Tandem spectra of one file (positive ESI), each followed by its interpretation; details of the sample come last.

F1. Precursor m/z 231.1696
strong (>30%): 72.0807 [C4H10N+] 116.0695 [C5H10NO2+]
medium (5-30%): 86.0964 [C5H12N+] 70.0655 [C4H8N+] 132.1018 [C6H14NO2+ (C5H9NO lost)] 110.0707 87.1001 120.0810 [C8H10N+]
weak (<5%): 141.1005 [C7H13N2O+ (C4H10O2 lost)] 85.0852 101.0042
Call: C11H23N2O3+; most likely C11H22N2O3 as [M+H]+. No structure assigned. Estimated probability 0.98. Eluted at 1.7 min.

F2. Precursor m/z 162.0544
strong (>30%): 144.0432 [C9H6NO+ (H2O lost)] 162.0540 [precursor]
medium (5-30%): 116.0489 [C8H6N+ (CH2O2 lost)] 89.0388 [C7H5+ (C2H3NO2 lost)] 144.0790 145.0467
weak (<5%): 115.0523 143.0716 128.0504 132.0423 146.0625 117.0695 91.0549 122.0645 118.0647 145.0814 95.0497 117.0521 105.0338 90.0354
Call: C9H8NO2+; most likely C9H7NO2 as [M+H]+. No structure assigned. Estimated probability 0.98. Eluted at 1.8 min.
Ranked candidates for C9H7NO2 [M+H]+: 0.14 2,4-Quinolinediol, Oc1cc(O)c2ccccc2n1; 0.06 2,8-Quinolinediol, O=c1ccc2cccc(O)c2[nH]1; 0.04 quinoline-2,6-diol, Oc1ccc2nc(O)ccc2c1; 0.04 7-hydroxy-1H-quinolin-2-one, O=c1ccc2ccc(O)cc2[nH]1; 0.72 none of these

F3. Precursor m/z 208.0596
strong (>30%): 162.0541 [C9H8NO2+ (CH2O2 lost)] 144.0437 [C9H6NO+ (CH2O2 + H2O lost)]
medium (5-30%): 116.0488 [C8H6N+ (C2H4O4 lost)] 134.0592 [C8H8NO+ (C2H2O3 lost)] 148.0384 [C8H6NO2+ (C2H4O2 lost)] 163.0573
weak (<5%): 92.0493 145.0469 106.0647 117.0531 89.0388 107.0487
Call: C10H10NO4+; most likely C10H9NO4 as [M+H]+. No structure assigned. Likely class: Indoles and derivatives. Estimated probability 1.00. Eluted at 2.3 min.
Ranked candidates for C10H9NO4 [M+H]+: 0.14 2-(7-hydroxy-2-oxo-1,3-dihydroindol-3-yl)acetic acid, O=C(O)CC1C(=O)Nc2c(O)cccc21; 0.05 2-(6-hydroxy-2-oxo-1,3-dihydroindol-3-yl)acetic acid, O=C(O)CC1C(=O)Nc2cc(O)ccc21; 0.03 2-(5-hydroxy-2-oxo-1,3-dihydroindol-3-yl)acetic acid, O=C(O)CC1C(=O)Nc2ccc(O)cc21 (in silico); 0.78 none of these

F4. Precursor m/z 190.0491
strong (>30%): 162.0539 [C9H8NO2+ (CO lost)] 144.0433 [C9H6NO+ (CH2O2 lost)] 116.0490 [C8H6N+ (C2H2O3 lost)] 134.0596 [C8H8NO+ (C2O2 lost)]
medium (5-30%): 89.0380 [C7H5+] 148.0387 92.0492 107.0490 [C7H7O+ (C3HNO2 lost)] 117.0525 163.0578 106.0657 [C7H8N+ (C3O3 lost)] 113.0291 145.0479
weak (<5%): 142.0671 120.0436 133.0526 147.0544 135.0657 118.0586 79.0557 161.0471 170.0578
Call: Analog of 3-Cyano-7-hydroxycoumarin (N#Cc1cc2ccc(O)cc2oc1=O); mass difference +2.0157, +H2. So [M+H]+ of C10H7NO3. Most simply two more hydrogens (a reduced form), position undetermined. The scaffold is a hypothesis. Eluted at 2.3 min.

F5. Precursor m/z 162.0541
strong (>30%): 116.0489 [C8H6N+ (CH2O2 lost)] 144.0437 [C9H6NO+ (H2O lost)] 89.0385 [C7H5+ (C2H3NO2 lost)]
medium (5-30%): 162.0540 [precursor] 134.0592 [C8H8NO+ (CO lost)] 107.0484 [C7H7O+ (C2HNO lost)] 117.0536 133.0518
weak (<5%): 145.0467 106.0648 [C7H8N+ (C2O2 lost)] 79.0541 90.0404 91.0538 77.0392 63.0246 92.0500 154.0395 104.0490 105.0573
Call: Ion formula C9H8NO2+; adduct and structure open. Estimated probability 1.00. Eluted at 2.3 min.

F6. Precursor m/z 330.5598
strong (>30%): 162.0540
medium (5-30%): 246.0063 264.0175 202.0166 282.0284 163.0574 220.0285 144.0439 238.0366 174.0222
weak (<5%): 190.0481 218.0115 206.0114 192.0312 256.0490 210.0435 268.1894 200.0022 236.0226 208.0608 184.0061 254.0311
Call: Not annotated. Eluted at 2.3 min.

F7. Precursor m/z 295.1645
strong (>30%): 136.0748 [C8H10NO+]
medium (5-30%): 119.0486 [C8H7O+] 91.0542 [C7H7+] 137.0781
weak (<5%): 206.1167 [C12H16NO2+ (C3H7NO2 lost)] 107.0494 [C7H7O+] 118.0648 86.0962 92.0570 120.0476 278.1722 110.0697 84.0804 121.0644 109.0641
Call: [M+H]+ of C15H22N2O4: H-Tyr-Leu-OH, CC(C)CC(NC(=O)C(N)Cc1ccc(O)cc1)C(=O)O, or an isomer much like it. Likely class: Carboxylic acids and derivatives. Estimated probability 0.95. Eluted at 2.6 min.
Ranked candidates for C15H22N2O4 [M+H]+: 0.40 H-Tyr-Leu-OH, CC(C)CC(NC(=O)C(N)Cc1ccc(O)cc1)C(=O)O; 0.09 H-Tyr-Ile-OH, CCC(C)C(NC(=O)C(N)Cc1ccc(O)cc1)C(=O)O; 0.51 none of these

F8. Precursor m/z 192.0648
strong (>30%): 146.0594 [C9H8NO+ (CH2O2 lost)] 128.0490 [C9H6N+ (CH2O2 + H2O lost)]
medium (5-30%): 132.0438 [C8H6NO+ (piece *C1C(=O)Nc2ccccc21)] 129.0511 147.0626 118.0645 [C8H8N+ (C2H2O3 lost)]
weak (<5%): 104.0490 [C7H6N+ (C3H4O3 lost)] 91.0543 [C7H7+ benzyl/tropylium] 133.0473 117.0564
Call: Level 2: (2-oxo-2,3-dihydro-1H-indol-3-yl)acetic acid | C10H9NO3 | [M+H]+ | O=C(O)CC1C(=O)Nc2ccccc21. Eluted at 2.8 min.

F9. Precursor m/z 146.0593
strong (>30%): 128.0488 [C9H6N+ (H2O lost)]
medium (5-30%): 91.0542 [C7H7+ (C2HNO lost)] 129.0473 146.0595 [precursor] 117.0564 101.0383 [C8H5+ (CH3NO lost)] 77.0382 [C6H5+ (C3H3NO lost)]
weak (<5%): 118.0642 [C8H8N+ (CO lost)] 75.0235 130.0438 105.0434 119.0480 103.0525 102.0367 95.0493
Call: Ion formula C9H8NO+; adduct and structure open. Estimated probability 1.00. Eluted at 2.8 min.

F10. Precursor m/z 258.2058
strong (>30%): 240.1953 [C14H26NO2+ (H2O lost)] 222.1843 [C14H24NO+ (2 H2O lost)] 258.2050 [precursor]
medium (5-30%): 241.1981
weak (<5%): 223.1871 95.0851 [C7H11+] 81.0707 70.0650 121.1005 140.1061 109.1009 212.1627 93.0699 123.1160 242.2020 105.0695 120.0813 79.0547 123.0799 194.1515
Call: C14H28NO3+; most likely C14H27NO3 as [M+H]+. No structure assigned. Estimated probability 0.94. Eluted at 3.1 min.
Ranked candidates for C14H27NO3 [M+H]+: 0.21 CC1NC(CCCCCCCC(=O)O)CCC1O; 0.79 none of these

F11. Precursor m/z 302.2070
strong (>30%): 86.0964 [C5H12N+] 143.1172 [C7H15N2O+]
medium (5-30%): 132.1013 [C6H14NO2+] 87.0994 144.1188 189.1218 [C8H17N2O3+] 69.0698 [C5H9+] 171.1119 [C8H15N2O2+] 120.0803 [C8H10N+] 231.0537
weak (<5%): 213.0457 245.0770 110.0719 [C5H8N3+] 132.0789 195.0335 84.0807 284.2166 81.0683 159.1169 148.1124 137.0584 119.0499
Call: C14H28N3O4+; most likely C14H27N3O4 as [M+H]+. No structure assigned. Estimated probability 0.95. Eluted at 3.2 min.
Ranked candidates for C14H27N3O4 [M+H]+: 0.17 Gly-Ile-Ile, CCC(C)C(NC(=O)C(NC(=O)CN)C(C)CC)C(=O)O; 0.05 Gly-Leu-Ile, CCC(C)C(NC(=O)C(CC(C)C)NC(=O)CN)C(=O)O; 0.04 Gly-Ile-Leu, CCC(C)C(NC(=O)CN)C(=O)NC(CC(C)C)C(=O)O; 0.74 none of these

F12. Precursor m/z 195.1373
strong (>30%): 135.1164 [C10H15+ (C2H4O2 lost)] 93.0700 [C7H9+]
medium (5-30%): 107.0849 [C8H11+ (C4H8O2 lost)] 91.0529 [C7H7+] 79.0541 [C6H7+] 105.0699 [C8H9+ (C4H10O2 lost)] 135.0424 107.0469 81.0722 133.1002 [C10H13+ (C2H6O2 lost)] 136.1189 83.0501 [C5H7O+]
weak (<5%): 119.0844 [C9H11+ (C3H8O2 lost)] 77.0420 108.0513 149.1287 193.1701 92.0561 121.0660 136.0454 108.0863 169.0798
Call: Ion formula C12H19O2+; adduct and structure open. Estimated probability 1.00. Eluted at 3.2 min.

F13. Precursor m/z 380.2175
strong (>30%): 187.1434 [C9H19N2O2+]
medium (5-30%): 86.0965 [C5H12N+] 142.1217 [C8H16NO+] 101.0707 [C4H9N2O+] 188.1468 120.0803 [C8H10N+] 143.1181 [C7H15N2O+]
weak (<5%): 74.0605 166.0863 124.1112 169.1327 215.1375 126.0916 126.1272 84.0445 144.1212 189.1486 175.1174 279.1685
Call: C19H30N3O5+; most likely C19H29N3O5 as [M+H]+. No structure assigned. Estimated probability 0.99. Eluted at 3.3 min.
Ranked candidates for C19H29N3O5 [M+H]+: 0.44 Thr-Ile-Phe, CCC(C)C(NC(=O)C(N)C(C)O)C(=O)NC(Cc1ccccc1)C(=O)O; 0.07 Thr-Leu-Phe, CC(C)CC(NC(=O)C(N)C(C)O)C(=O)NC(Cc1ccccc1)C(=O)O; 0.49 none of these

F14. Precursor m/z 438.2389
strong (>30%): 147.0433 [C9H7O2+] 204.1014 [C12H14NO2+] 292.2020 [C16H26N3O2+]
medium (5-30%): 275.1751 [C16H23N2O2+] 120.0805 205.1047 148.0466 438.2379 [precursor] 221.1277 [C12H17N2O2+] 293.2036 436.2236 225.0897 348.1213 203.1161 [C12H15N2O+]
weak (<5%): 218.1171 119.0479 [C8H7O+] 157.1068 86.0976 419.1951 291.0677 72.0812 [C4H10N+] 274.1916 [C16H24N3O+]
Call: [M+H]+ of C25H31N3O4. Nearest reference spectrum Dicoumaroyl Spermidine, O=C(C=Cc1ccc(O)cc1)NCCCCNCCCNC(=O)C=Cc1ccc(O)cc1; the fit is partial, so an isomer is as likely. Eluted at 3.5 min.

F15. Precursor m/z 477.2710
strong (>30%): 187.1435 [C9H19N2O2+] 120.0804 [C8H10N+] 116.0701 [C5H10NO2+]
medium (5-30%): 263.1380 [C14H19N2O3+] 215.1384 [C10H19N2O3+] 188.1466
weak (<5%): 264.1414 142.1219 [C8H16NO+] 121.0835 101.0704 [C4H9N2O+] 86.0962 [C5H12N+] 216.1413 143.1182 117.0729 362.2069 70.0654 103.0542
Call: C24H37N4O6+; most likely C24H36N4O6 as [M+H]+. No structure assigned. Likely class: Polypeptides. Estimated probability 0.99. Eluted at 3.6 min.
Ranked candidates for C24H36N4O6 [M+H]+: 0.13 CCC(C)C(NC(=O)C(N)C(C)O)C(=O)NC(Cc1ccccc1)C(=O)N1CCCC1C(=O)O (in silico); 0.08 CC(C)CC(NC(=O)C(N)C(C)O)C(=O)NC(Cc1ccccc1)C(=O)N1CCCC1C(=O)O (in silico); 0.79 none of these

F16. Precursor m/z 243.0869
strong (>30%): 172.0863 [C10H10N3+ (C2HNO2 lost)] 198.0657 [C11H8N3O+ (CH3NO lost)] 243.0867 [precursor] 216.0762 [C11H10N3O2+ (HCN lost)]
medium (5-30%): 170.0708 [C10H8N3+ (C2H3NO2 lost)] 145.0746 [C9H9N2+ (C3H2N2O2 lost)] 173.0892 199.0685 200.0794 130.0645 [C9H8N+]
weak (<5%): 217.0800 118.0664 103.0525 84.0806 171.0730 157.0622 218.0828 183.0907 199.0978 [C11H11N4+ (CO2 lost)] 158.0678 107.0845 201.0825
Call: [M+H]+, C12H10N4O2, c1(C)cc2nc3[nH]c(=O)[nH]c(=O)c3nc2cc1C, lumichrome [level 2]. Eluted at 3.7 min.

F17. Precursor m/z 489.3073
strong (>30%): 233.1642 [C14H21N2O+] 120.0804 [C8H10N+] 261.1591 [C15H21N2O2+]
medium (5-30%): 86.0966 [C5H12N+] 116.0701 [C5H10NO2+] 234.1673 229.1540 [C11H21N2O3+] 262.1619
weak (<5%): 121.0837 230.1584 487.3513 199.1799 87.0992 117.0728 175.1187 263.1379 374.2434 70.0658 243.0747
Call: Ion formula C26H41N4O5+; adduct and structure open. Likely class: Polypeptides. Estimated probability 1.00. Eluted at 3.9 min.

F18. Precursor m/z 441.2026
strong (>30%): 177.0539 [C10H9O3+] 145.0278 [C9H5O2+]
medium (5-30%): 178.0575 265.1544 [C14H21N2O3+] 117.0333 [C8H5O+]
weak (<5%): 146.0312 149.0593 [C9H9O2+] 248.1280 [C14H18NO3+] 266.1568 179.0597
Call: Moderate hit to Diferuloyl putrescine, COc1cc(C=CC(=O)NCCCCNC(=O)C=Cc2ccc(O)c(OC)c2)ccc1O; C24H28N2O6 as [M+H]+. The formula is firmer than the structure. Eluted at 4.2 min.

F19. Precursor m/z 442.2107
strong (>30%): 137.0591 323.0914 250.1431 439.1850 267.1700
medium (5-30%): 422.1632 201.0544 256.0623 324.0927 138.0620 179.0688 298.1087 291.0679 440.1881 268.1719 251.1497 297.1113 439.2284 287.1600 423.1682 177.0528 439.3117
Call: No annotation. Eluted at 4.4 min.

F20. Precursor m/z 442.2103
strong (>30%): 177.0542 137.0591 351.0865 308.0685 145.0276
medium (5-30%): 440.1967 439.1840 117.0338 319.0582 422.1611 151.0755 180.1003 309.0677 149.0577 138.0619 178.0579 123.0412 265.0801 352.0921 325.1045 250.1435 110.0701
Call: Unknown. Eluted at 4.8 min.

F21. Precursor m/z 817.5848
strong (>30%): 355.2635 [C24H35O2+] 373.2741 [C24H37O3+]
medium (5-30%): 356.2669 374.2776 337.2532 [C24H33O+] 159.1166 [C12H15+]
weak (<5%): 357.2701 391.2842 338.2561 319.2422 313.2166 161.1320 343.2635 375.2809 173.1321 213.1636 207.1374 195.1374 273.1850 193.1221 147.1164 181.1221
Call: Ion formula C48H81O10+; adduct and structure open. Estimated probability 1.00. Eluted at 4.9 min.
Ranked candidates for C24H40O5 [2M+H]+: 0.30 cholic acid, CC(CCC(=O)O)C1CCC2C3C(O)CC4CC(O)CCC4(C)C3CC(O)C12C; 0.70 none of these

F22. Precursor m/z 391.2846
strong (>30%): 355.2628 [C24H35O2+ (2 H2O lost)] 159.1163 [C12H15+] 337.2528 [C24H33O+ (3 H2O lost)]
medium (5-30%): 133.1009 [C10H13+] 147.1166 [C11H15+] 356.2666 161.1319 [C12H17+] 145.1007 [C11H13+] 173.1318 [C13H17+] 105.0698 [C8H9+] 199.1480 [C15H19+] 213.1635 [C16H21+] 135.1163 [C10H15+] 373.2738 [C24H37O3+ (H2O lost)] 131.0849 [C10H11+] 107.0852 [C8H11+] 121.1009 [C9H13+] 185.1321 [C14H17+] 119.0853 [C9H11+] 195.1372 [C12H19O2+] 177.1271 [C12H17O+] 319.2414 [C24H31+ (H8O4 lost)]
Call: C24H39O4+; most likely C24H38O4 as [M+H]+. No structure assigned. Estimated probability 0.81. Eluted at 5.1 min.
Ranked candidates: 0.16 CC(CCC(=O)O)C1CCC2C3CC(=O)C4CC(O)CCC4(C)C3CCC12C as [M+H]+; 0.06 3beta,7beta-Dihydroxychol-5-en-24-oic Acid, CC(CCC(=O)O)C1CCC2C3C(O)C=C4CC(O)CCC4(C)C3CCC12C as [M+H]+; 0.04 Muricholic acid, CC(CCC(=O)O)C1CCC2C3C(O)C(O)C4CC(O)CCC4(C)C3CCC12C as [M+H-H2O]+; 0.04 12alpha-hydroxy-3-oxo-5beta-cholan-24-oate, CC(CCC(=O)O)C1CCC2C3CCC4CC(=O)CCC4(C)C3CC(O)C12C as [M+H]+; 0.70 none of these

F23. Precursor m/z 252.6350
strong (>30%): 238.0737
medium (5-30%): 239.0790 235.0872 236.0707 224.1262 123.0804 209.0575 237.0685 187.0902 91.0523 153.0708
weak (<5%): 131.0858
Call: Unassigned. Eluted at 5.3 min.

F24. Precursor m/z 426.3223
strong (>30%): 355.2630 [C24H35O2+ (H9NO3 lost)]
medium (5-30%): 356.2667 373.2730 [C24H37O3+ (2 H2O + NH3 lost)] 213.1633 [C16H21+] 245.1544 159.1162 [C12H15+] 199.1477 [C15H19+] 133.1007 [C10H13+] 337.2520 [C24H33O+ (H11NO4 lost)]
weak (<5%): 147.1163 [C11H15+] 227.1794 [C17H23+] 157.1002 [C12H13+] 145.1028 161.1310 [C12H17+] 273.1845 247.1681 411.2235 227.1416 [C16H19O+] 107.0861 [C8H11+] 185.1325 [C14H17+] 357.2733 119.0850 [C9H11+]
Call: Level 3: C24H40O5 | [M+NH4]+ | cholic acid or isomer | CC(CCC(=O)O)C1CCC2C3C(O)CC4CC(O)CCC4(C)C3CC(O)C12C. Eluted at 5.3 min.

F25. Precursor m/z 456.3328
strong (>30%): 456.3322 [precursor] 85.0285 [C4H5O2+]
medium (5-30%): 277.2149 [C18H29O2+] 149.0962 [C10H13O+] 135.1161 [C10H15+] 121.1010 [C9H13+] 133.1011 [C10H13+] 259.2066 144.1012 [C7H14NO2+] 149.1320 [C11H17+] 361.2359 [C22H33O4+ (C3H13NO2 lost)] 161.1322 [C12H17+] 357.2781 [C24H37O2+ (CH9NO4 lost)] 413.2474 379.2490 [C22H35O5+ (C3H11NO lost)] 109.1006 [C8H13+] 147.1158 [C11H15+] 123.0406 159.1164 [C12H15+] 278.2205 449.2584 145.1010 [C11H13+]
Call: [M+H]+ of CAR 18:2;O2, C25H45NO6 (rule-based lipid annotation). Only the carbons, unsaturation and extra oxygens of the chain are known. Eluted at 5.5 min.

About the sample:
Source: Mus musculus
Acquired on: maXis
Preparation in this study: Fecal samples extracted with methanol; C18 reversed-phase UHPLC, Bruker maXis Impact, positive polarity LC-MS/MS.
Sample: extract: methanol; method: C18 RP-UHPLC, positive mode, maXis Impact; material: feces
Dataset: SEED Mouse Fecal
